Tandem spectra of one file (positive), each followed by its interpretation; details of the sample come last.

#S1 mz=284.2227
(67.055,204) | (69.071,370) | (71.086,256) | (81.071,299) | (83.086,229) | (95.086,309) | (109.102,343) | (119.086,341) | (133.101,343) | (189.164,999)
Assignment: Likely formula C16H26O3 ([M+NH4]+, ion C16H30NO3+). RT 17.9 min.
Peak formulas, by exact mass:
- 67.055 = C5H7+
- 69.071 = C5H9+
- 71.086 = C5H11+
- 81.071 = C6H9+
- 83.086 = C6H11+
- 95.086 = C7H11+
- 109.102 = C8H13+
- 119.086 = C9H11+
- 133.101 = C10H13+
- 189.164 = C14H21+ (loss of C2H9NO3)

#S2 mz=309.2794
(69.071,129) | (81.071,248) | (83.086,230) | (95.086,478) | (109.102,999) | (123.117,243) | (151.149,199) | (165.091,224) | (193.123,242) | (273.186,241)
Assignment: Composition C20H37O2+; not identified further. RT 17.9 min.
Peak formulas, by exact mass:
- 69.071 = C5H9+
- 81.071 = C6H9+
- 83.086 = C6H11+
- 95.086 = C7H11+
- 109.102 = C8H13+
- 123.117 = C9H15+
- 151.149 = C11H19+

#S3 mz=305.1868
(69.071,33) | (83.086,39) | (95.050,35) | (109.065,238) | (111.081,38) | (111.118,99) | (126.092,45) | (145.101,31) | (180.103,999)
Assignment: Level 4: C17H24N2O3 | [M+H]+. RT 18.0 min.
Peak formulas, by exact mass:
- 109.065 = C7H9O+
- 111.118 = C8H15+
- 126.092 = C7H12NO+
- 180.103 = C10H14NO2+

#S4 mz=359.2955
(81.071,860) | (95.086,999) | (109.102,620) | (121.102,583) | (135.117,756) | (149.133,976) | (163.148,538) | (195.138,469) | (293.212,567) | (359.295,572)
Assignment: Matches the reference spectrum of Lithocholic acid. Formula C24H40O3, ion [M+H-H2O]+, structure CC(CCC(=O)O)C1CCC2C3CCC4CC(O)CCC4(C)C3CCC12C. RT 18.1 min.
Peak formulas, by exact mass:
- 81.071 = C6H9+
- 95.086 = C7H11+
- 109.102 = C8H13+
- 121.102 = C9H13+
- 135.117 = C10H15+
- 149.133 = C11H17+
- 163.148 = C12H19+
- 195.138 = C12H19O2+
- 359.295 = precursor

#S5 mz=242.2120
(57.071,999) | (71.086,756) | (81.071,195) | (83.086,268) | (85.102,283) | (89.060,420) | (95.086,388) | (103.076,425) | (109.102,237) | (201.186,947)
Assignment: Composition C14H28NO2+; not identified further. RT 18.6 min.
Peak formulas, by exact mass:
- 57.071 = C4H9+
- 71.086 = C5H11+
- 81.071 = C6H9+
- 83.086 = C6H11+
- 85.102 = C6H13+
- 95.086 = C7H11+
- 103.076 = C5H11O2+
- 109.102 = C8H13+
- 201.186 = C12H25O2+ (loss of C2H3N)

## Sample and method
Species: Mus musculus
Instrument: Q-Exactive
Study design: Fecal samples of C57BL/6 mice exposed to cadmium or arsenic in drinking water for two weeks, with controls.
This injection: strain: C57BL/6; method: nanoLC Q-Exactive positive DDA; time: 2 weeks exposure; material: feces; medium: drinking water
Dataset: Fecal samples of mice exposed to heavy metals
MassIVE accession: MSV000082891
